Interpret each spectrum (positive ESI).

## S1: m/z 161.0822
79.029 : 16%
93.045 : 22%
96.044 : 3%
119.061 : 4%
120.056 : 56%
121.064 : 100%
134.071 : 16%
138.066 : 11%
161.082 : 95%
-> Ion formula C8H9N4+; adduct and structure open. (p = 1.00). Retention time: 12.2 min.
Peak assignments: 161.082 C8H9N4+ (precursor); 134.071 C7H8N3+; 121.064 C6H7N3+•; 120.056 C6H6N3+; 93.045 C5H5N2+; 79.029 C4H3N2+

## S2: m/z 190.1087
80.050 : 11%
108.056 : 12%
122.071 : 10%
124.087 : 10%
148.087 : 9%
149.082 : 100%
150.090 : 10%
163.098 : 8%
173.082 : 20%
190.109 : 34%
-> Ion formula C9H12N5+; adduct and structure open. (p = 0.99). Retention time: 12.2 min.
Peak assignments: 190.109 C9H12N5+ (precursor); 173.082 C9H9N4+; 163.098 C8H11N4+; 150.090 C7H10N4+•; 149.082 C7H9N4+; 148.087 C8H10N3+; 124.087 C6H10N3+; 122.071 C6H8N3+; 108.056 C5H6N3+; 80.050 C5H6N+

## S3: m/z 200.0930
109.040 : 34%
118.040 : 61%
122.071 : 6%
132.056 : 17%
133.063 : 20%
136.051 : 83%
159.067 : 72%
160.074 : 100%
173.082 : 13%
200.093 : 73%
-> Ion formula C10H10N5+; adduct and structure open. (p = 0.93). Retention time: 12.2 min.
Peak assignments: 200.093 C10H10N5+ (precursor); 173.082 C9H9N4+; 160.074 C8H8N4+•; 159.067 C8H7N4+; 133.063 C7H7N3+•; 132.056 C7H6N3+; 122.071 C6H8N3+; 118.040 C6H4N3+

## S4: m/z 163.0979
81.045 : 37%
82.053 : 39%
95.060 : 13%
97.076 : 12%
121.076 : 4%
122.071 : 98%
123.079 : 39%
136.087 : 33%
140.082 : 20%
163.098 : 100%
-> Ion formula C8H11N4+; adduct and structure open. (p = 1.00). Retention time: 12.2 min.
Peak assignments: 163.098 C8H11N4+ (precursor); 136.087 C7H10N3+; 123.079 C6H9N3+•; 122.071 C6H8N3+; 97.076 C5H9N2+; 95.060 C5H7N2+; 81.045 C4H5N2+

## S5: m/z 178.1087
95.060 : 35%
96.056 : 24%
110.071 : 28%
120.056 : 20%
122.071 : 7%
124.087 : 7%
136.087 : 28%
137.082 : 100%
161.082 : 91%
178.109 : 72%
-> Ion formula C8H12N5+; adduct and structure open. (p = 1.00). Retention time: 12.2 min.
Peak assignments: 178.109 C8H12N5+ (precursor); 161.082 C8H9N4+; 137.082 C6H9N4+; 136.087 C7H10N3+; 124.087 C6H10N3+; 122.071 C6H8N3+; 120.056 C6H6N3+; 110.071 C5H8N3+; 96.056 C4H6N3+; 95.060 C5H7N2+

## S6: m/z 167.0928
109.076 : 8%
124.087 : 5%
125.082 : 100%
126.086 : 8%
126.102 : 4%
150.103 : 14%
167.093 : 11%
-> Ion C7H11N4O+, likely [M+H]+ of C7H10N4O; structure open. (p = 0.94). Retention time: 12.2 min.
Peak assignments: 167.093 C7H11N4O+ (precursor); 125.082 C5H9N4+; 124.087 C6H10N3+; 109.076 C6H9N2+
Candidates for C7H10N4O [M+H]+, with the chance of each: CC(=O)Nc1nc(C)nc(C)n1 (in silico) 6%; CC(=O)Nc1nnc(C)c(C)n1 (in silico) 5%; N-[6-(methylamino)pyrimidin-4-yl]acetamide, CNc1cc(NC(C)=O)ncn1 4%; not listed 85%

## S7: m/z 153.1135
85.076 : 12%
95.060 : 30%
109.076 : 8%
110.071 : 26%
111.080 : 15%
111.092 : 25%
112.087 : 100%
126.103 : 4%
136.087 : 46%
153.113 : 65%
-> Ion formula C7H13N4+; adduct and structure open. (p = 1.00). Retention time: 12.2 min.
Peak assignments: 153.113 C7H13N4+ (precursor); 136.087 C7H10N3+; 126.103 C6H12N3+; 112.087 C5H10N3+; 111.092 C6H11N2+; 110.071 C5H8N3+; 109.076 C6H9N2+; 95.060 C5H7N2+; 85.076 C4H9N2+

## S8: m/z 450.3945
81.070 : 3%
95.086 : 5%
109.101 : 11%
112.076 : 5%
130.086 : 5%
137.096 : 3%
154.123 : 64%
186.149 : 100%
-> Ion formula C28H52NO3+; adduct and structure open. (p = 1.00). Retention time: 12.2 min.
Peak assignments: 186.149 C10H20NO2+; 154.123 C9H16NO+; 130.086 C6H12NO2+; 112.076 C6H10NO+; 109.101 C8H13+; 95.086 C7H11+

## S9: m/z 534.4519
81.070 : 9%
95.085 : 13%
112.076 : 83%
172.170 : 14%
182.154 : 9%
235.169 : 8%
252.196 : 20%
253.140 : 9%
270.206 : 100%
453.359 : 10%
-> Ion formula probably C33H60NO4+. (p = 0.57). Retention time: 12.2 min.
Peak assignments: 270.206 C15H28NO3+; 252.196 C15H26NO2+; 235.169 C15H23O2+; 182.154 C11H20NO+; 172.170 C10H22NO+; 112.076 C6H10NO+; 95.085 C7H11+; 81.070 C6H9+

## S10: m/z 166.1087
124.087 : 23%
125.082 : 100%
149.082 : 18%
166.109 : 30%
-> Ion formula C7H12N5+; adduct and structure open. (p = 1.00). Retention time: 12.2 min.
Peak assignments: 166.109 C7H12N5+ (precursor); 149.082 C7H9N4+; 125.082 C5H9N4+; 124.087 C6H10N3+

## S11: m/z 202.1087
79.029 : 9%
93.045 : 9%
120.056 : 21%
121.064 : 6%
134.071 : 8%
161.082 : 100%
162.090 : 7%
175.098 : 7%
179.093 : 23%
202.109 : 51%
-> Ion formula C10H12N5+; adduct and structure open. (p = 0.99). Retention time: 12.2 min.
Peak assignments: 202.109 C10H12N5+ (precursor); 175.098 C9H11N4+; 161.082 C8H9N4+; 134.071 C7H8N3+; 120.056 C6H6N3+; 93.045 C5H5N2+; 79.029 C4H3N2+

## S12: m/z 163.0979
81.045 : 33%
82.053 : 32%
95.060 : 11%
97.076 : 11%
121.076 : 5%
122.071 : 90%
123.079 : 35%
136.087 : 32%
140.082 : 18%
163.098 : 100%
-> Ion formula C8H11N4+; adduct and structure open. (p = 1.00). Retention time: 12.3 min.
Peak assignments: 163.098 C8H11N4+ (precursor); 136.087 C7H10N3+; 123.079 C6H9N3+•; 122.071 C6H8N3+; 121.076 C7H9N2+; 97.076 C5H9N2+; 95.060 C5H7N2+; 81.045 C4H5N2+

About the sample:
Source given for the study: environmental samples
Acquired on: Q Exactive
Study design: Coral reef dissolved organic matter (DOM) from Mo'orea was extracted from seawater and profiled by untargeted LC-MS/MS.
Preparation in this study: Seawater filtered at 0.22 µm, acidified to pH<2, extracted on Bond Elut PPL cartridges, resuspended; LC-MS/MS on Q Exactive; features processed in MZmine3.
Material: seawater DOM (PPL extract)
Setting: coral reef, Mo'orea
Method: Q Exactive LC-MS/MS, PPL extract
Study: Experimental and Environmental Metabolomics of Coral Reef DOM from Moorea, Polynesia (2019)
